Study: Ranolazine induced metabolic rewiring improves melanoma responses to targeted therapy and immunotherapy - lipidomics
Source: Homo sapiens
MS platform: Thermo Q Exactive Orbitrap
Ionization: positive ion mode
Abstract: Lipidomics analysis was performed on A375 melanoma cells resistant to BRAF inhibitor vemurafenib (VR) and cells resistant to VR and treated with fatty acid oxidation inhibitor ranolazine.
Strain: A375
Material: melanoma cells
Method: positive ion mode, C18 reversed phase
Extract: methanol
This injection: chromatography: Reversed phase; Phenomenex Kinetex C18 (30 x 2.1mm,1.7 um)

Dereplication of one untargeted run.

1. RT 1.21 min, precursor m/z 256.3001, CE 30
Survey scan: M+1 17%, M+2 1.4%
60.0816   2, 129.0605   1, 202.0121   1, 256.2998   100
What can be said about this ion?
Composition C17H38N+; not identified further. Class: Organonitrogen compounds. Estimated probability 1.00.
Assigned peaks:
  60.0816: C3H10N+
  256.2998: C17H38N+ (precursor)

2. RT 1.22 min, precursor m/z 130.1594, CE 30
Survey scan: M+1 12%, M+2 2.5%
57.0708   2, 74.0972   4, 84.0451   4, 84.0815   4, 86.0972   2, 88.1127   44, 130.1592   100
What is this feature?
Composition C8H20N+; not identified further. Estimated probability 1.00.
Assigned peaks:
  57.0708: C4H9+ (C4H11N lost)
  74.0972: C4H12N+ (C4H8 lost)
  86.0972: C5H12N+ (C3H8 lost)
  88.1127: C5H14N+ (C3H6 lost)
  130.1592: C8H20N+ (precursor)

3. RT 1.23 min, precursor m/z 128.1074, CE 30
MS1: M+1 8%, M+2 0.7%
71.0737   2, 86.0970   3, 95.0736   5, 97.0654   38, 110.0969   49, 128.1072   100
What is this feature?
Likely formula C7H13NO ([M+H]+, ion C7H14NO+). Estimated probability 0.91.
Chance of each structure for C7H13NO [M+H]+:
  5-methyliminohexan-2-one, CN=C(C)CCC(C)=O (0.21)
  other (0.79)
Assigned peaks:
  86.0970: C5H12N+ (C2H2O lost)
  97.0654: C6H9O+ (CH5N lost)
  110.0969: C7H12N+ (H2O lost)
  128.1072: C7H14NO+ (precursor)

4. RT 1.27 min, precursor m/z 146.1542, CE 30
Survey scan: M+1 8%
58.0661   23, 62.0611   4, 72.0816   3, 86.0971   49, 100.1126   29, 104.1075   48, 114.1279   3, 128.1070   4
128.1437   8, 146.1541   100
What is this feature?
Composition C8H20NO+; not identified further. Estimated probability 1.00.
Assigned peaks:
  58.0661: C3H8N+ (C5H12O lost)
  62.0611: C2H8NO+ (C6H12 lost)
  72.0816: C4H10N+ (C4H10O lost)
  86.0971: C5H12N+ (C3H8O lost)
  100.1126: C6H14N+ (C2H6O lost)
  104.1075: C5H14NO+ (C3H6 lost)
  114.1279: C7H16N+ (CH4O lost)
  128.1437: C8H18N+ (H2O lost)
  146.1541: C8H20NO+ (precursor)

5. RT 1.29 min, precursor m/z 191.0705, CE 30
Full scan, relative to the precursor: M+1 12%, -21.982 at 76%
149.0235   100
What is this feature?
Composition C11H11O3+; not identified further. Estimated probability 0.99.
Assigned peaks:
  149.0235: C8H5O3+ (C3H6 lost)

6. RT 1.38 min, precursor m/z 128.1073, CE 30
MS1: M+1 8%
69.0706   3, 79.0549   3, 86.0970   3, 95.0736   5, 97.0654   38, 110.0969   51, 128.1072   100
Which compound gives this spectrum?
Likely formula C7H13NO ([M+H]+, ion C7H14NO+). Estimated probability 0.91.
Chance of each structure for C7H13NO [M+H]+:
  5-methyliminohexan-2-one, CN=C(C)CCC(C)=O (0.21)
  other (0.79)
Assigned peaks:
  69.0706: C5H9+ (C2H5NO lost)
  79.0549: C6H7+ (CH7NO lost)
  86.0970: C5H12N+ (C2H2O lost)
  97.0654: C6H9O+ (CH5N lost)
  110.0969: C7H12N+ (H2O lost)
  128.1072: C7H14NO+ (precursor)

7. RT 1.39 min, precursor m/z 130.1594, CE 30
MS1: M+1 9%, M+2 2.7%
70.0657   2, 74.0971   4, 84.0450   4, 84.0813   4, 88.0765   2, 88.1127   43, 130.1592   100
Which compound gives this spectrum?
Composition C8H20N+; not identified further. Class: Organonitrogen compounds. Estimated probability 1.00.
Assigned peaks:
  74.0971: C4H12N+ (C4H8 lost)
  88.1127: C5H14N+ (C3H6 lost)
  130.1592: C8H20N+ (precursor)

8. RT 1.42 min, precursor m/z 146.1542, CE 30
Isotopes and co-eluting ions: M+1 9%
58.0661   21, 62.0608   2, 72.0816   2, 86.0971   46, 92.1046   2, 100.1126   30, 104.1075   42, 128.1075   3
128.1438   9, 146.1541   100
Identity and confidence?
Composition C8H20NO+; not identified further. Estimated probability 1.00.
Assigned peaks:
  58.0661: C3H8N+ (C5H12O lost)
  62.0608: C2H8NO+ (C6H12 lost)
  72.0816: C4H10N+ (C4H10O lost)
  86.0971: C5H12N+ (C3H8O lost)
  100.1126: C6H14N+ (C2H6O lost)
  104.1075: C5H14NO+ (C3H6 lost)
  128.1438: C8H18N+ (H2O lost)
  146.1541: C8H20NO+ (precursor)

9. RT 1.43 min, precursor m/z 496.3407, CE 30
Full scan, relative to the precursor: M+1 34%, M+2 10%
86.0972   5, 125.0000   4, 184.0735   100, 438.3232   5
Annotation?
Composition C24H51NO7P+; not identified further. Estimated probability 0.99.
Assigned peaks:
  86.0972: C5H12N+
  125.0000: C2H6O4P+
  184.0735: C5H15NO4P+

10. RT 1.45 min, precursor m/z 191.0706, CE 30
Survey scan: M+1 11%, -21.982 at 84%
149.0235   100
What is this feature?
Composition C11H11O3+; not identified further. Estimated probability 0.99.
Assigned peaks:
  149.0235: C8H5O3+ (C3H6 lost)

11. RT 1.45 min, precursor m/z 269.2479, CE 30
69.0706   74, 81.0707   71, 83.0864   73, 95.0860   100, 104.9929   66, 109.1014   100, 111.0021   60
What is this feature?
Composition C17H33O2+; not identified further. Estimated probability 1.00.
Assigned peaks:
  69.0706: C5H9+
  81.0707: C6H9+
  83.0864: C6H11+
  95.0860: C7H11+
  109.1014: C8H13+

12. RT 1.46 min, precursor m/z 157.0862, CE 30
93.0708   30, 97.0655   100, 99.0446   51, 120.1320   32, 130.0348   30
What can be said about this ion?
Composition C8H13O3+; not identified further. Estimated probability 0.95.
Assigned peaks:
  93.0708: C7H9+ (CH2O2 + H2O lost)
  97.0655: C6H9O+ (C2H4O2 lost)
  99.0446: C5H7O2+ (C3H6O lost)

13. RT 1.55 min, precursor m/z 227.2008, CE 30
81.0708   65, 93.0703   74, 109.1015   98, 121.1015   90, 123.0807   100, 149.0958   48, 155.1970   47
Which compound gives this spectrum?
Likely formula C14H26O2 ([M+H]+, ion C14H27O2+). Estimated probability 0.98.
Chance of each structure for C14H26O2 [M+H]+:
  1,1-Diethoxy-3,7-dimethyl-2,6-octadiene, CCOC(C=C(C)CCC=C(C)C)OCC (0.11)
  7E-Dodecenyl acetate, CCCCC=CCCCCCCOC(C)=O (0.09)
  CC(C)(O)C1CCC2(C)CCCC(O)C2C1 (0.04)
  other (0.76)
Assigned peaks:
  81.0708: C6H9+
  93.0703: C7H9+
  109.1015: C8H13+
  121.1015: C9H13+
  123.0807: C8H11O+

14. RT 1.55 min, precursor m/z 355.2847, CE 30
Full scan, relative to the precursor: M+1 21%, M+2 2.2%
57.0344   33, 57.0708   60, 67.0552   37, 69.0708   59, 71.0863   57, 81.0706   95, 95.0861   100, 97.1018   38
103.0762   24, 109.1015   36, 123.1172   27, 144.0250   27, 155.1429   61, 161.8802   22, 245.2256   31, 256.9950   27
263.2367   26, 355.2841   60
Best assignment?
Composition C21H39O4+; not identified further. Estimated probability 1.00.
Assigned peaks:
  57.0344: C3H5O+
  57.0708: C4H9+
  67.0552: C5H7+
  69.0708: C5H9+
  71.0863: C5H11+
  81.0706: C6H9+
  95.0861: C7H11+
  97.1018: C7H13+
  103.0762: C5H11O2+
  109.1015: C8H13+
  123.1172: C9H15+
  355.2841: C21H39O4+ (precursor)

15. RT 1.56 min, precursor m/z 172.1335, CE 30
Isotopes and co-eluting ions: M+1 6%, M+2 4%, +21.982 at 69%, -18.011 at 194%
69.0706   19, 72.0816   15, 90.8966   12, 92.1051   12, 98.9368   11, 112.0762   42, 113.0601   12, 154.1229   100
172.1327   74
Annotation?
Composition C9H18NO2+; not identified further. Estimated probability 0.99.
Assigned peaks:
  69.0706: C5H9+
  72.0816: C4H10N+
  112.0762: C6H10NO+ (C3H8O lost)
  113.0601: C6H9O2+ (C3H9N lost)
  154.1229: C9H16NO+ (H2O lost)
  172.1327: C9H18NO2+ (precursor)

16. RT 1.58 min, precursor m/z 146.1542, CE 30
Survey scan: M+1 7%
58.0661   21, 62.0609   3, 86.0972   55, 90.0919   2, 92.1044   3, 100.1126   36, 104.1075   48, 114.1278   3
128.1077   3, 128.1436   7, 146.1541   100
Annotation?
Likely formula C8H19NO ([M+H]+, ion C8H20NO+). Class: Organonitrogen compounds. Estimated probability 0.90.
Chance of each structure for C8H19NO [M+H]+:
  N-ethyl-N-propylpropan-1-amine oxide, CCC[N+]([O-])(CC)CCC (0.31)
  CCCC[N+](C)([O-])CCC (in silico) (0.06)
  other (0.63)
Assigned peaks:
  58.0661: C3H8N+ (C5H12O lost)
  62.0609: C2H8NO+ (C6H12 lost)
  86.0972: C5H12N+ (C3H8O lost)
  90.0919: C4H12NO+ (C4H8 lost)
  100.1126: C6H14N+ (C2H6O lost)
  104.1075: C5H14NO+ (C3H6 lost)
  114.1278: C7H16N+ (CH4O lost)
  128.1436: C8H18N+ (H2O lost)
  146.1541: C8H20NO+ (precursor)

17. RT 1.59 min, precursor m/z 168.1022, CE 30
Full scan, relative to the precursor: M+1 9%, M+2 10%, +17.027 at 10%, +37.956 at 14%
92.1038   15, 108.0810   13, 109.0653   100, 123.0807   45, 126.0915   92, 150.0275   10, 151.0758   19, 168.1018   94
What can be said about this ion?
Likely formula C9H13NO2 ([M+H]+, ion C9H14NO2+). Estimated probability 0.76.
Chance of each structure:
  Azaspirodecanedione, O=C1CC2(CCCC2)CC(=O)N1 as [M+H]+ (0.48)
  p-Tolyl acetate, CC(=O)Oc1ccc(C)cc1 as [M+NH4]+ (0.12)
  o-Tolyl acetate, CC(=O)Oc1ccccc1C as [M+NH4]+ (0.04)
  other (0.36)
Assigned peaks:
  108.0810: C7H10N+ (C2H4O2 lost)
  109.0653: C7H9O+ (C2H5NO lost)
  123.0807: C8H11O+ (CH3NO lost)
  126.0915: C7H12NO+ (C2H2O lost)
  151.0758: C9H11O2+ (NH3 lost)
  168.1018: C9H14NO2+ (precursor)

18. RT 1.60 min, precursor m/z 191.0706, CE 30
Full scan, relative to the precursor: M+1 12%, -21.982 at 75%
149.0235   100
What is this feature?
Best ion formula, uncertain: C11H11O3+. Estimated probability 0.61.
Assigned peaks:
  149.0235: C8H5O3+ (C3H6 lost)

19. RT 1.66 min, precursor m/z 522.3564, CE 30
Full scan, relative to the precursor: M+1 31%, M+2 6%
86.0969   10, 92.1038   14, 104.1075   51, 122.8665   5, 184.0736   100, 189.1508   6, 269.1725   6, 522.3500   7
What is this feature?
LPC 18:1, C26H52NO7P, [M+H]+; lysophosphatidylcholine by its class-specific fragments. The chain is known only by its carbons and double bonds.
Assigned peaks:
  86.0969: C5H12N+
  104.1075: C5H14NO+
  184.0736: C5H15NO4P+

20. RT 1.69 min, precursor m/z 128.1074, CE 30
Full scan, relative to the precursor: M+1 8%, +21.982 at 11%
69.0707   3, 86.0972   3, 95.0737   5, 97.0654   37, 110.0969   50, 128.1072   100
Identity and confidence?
Likely formula C7H13NO ([M+H]+, ion C7H14NO+). Estimated probability 0.91.
Chance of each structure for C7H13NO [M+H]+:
  5-methyliminohexan-2-one, CN=C(C)CCC(C)=O (0.21)
  other (0.79)
Assigned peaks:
  69.0707: C5H9+ (C2H5NO lost)
  86.0972: C5H12N+ (C2H2O lost)
  97.0654: C6H9O+ (CH5N lost)
  110.0969: C7H12N+ (H2O lost)
  128.1072: C7H14NO+ (precursor)

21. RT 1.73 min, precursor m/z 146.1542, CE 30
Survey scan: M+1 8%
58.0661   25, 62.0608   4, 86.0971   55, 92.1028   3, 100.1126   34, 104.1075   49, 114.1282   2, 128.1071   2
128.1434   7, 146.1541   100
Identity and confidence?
Likely formula C8H19NO ([M+H]+, ion C8H20NO+). Estimated probability 0.90.
Chance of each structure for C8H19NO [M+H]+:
  N-ethyl-N-propylpropan-1-amine oxide, CCC[N+]([O-])(CC)CCC (0.31)
  CCCC[N+](C)([O-])CCC (in silico) (0.06)
  other (0.63)
Assigned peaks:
  58.0661: C3H8N+ (C5H12O lost)
  62.0608: C2H8NO+ (C6H12 lost)
  86.0971: C5H12N+ (C3H8O lost)
  100.1126: C6H14N+ (C2H6O lost)
  104.1075: C5H14NO+ (C3H6 lost)
  114.1282: C7H16N+ (CH4O lost)
  128.1434: C8H18N+ (H2O lost)
  146.1541: C8H20NO+ (precursor)

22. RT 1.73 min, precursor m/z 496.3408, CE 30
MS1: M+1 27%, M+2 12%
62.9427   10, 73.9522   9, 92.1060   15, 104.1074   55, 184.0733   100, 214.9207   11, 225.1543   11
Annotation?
lysophosphatidylcholine; LPC 16:0; C24H50NO7P; [M+H]+.
Assigned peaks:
  104.1074: C5H14NO+
  184.0733: C9H12O4+•
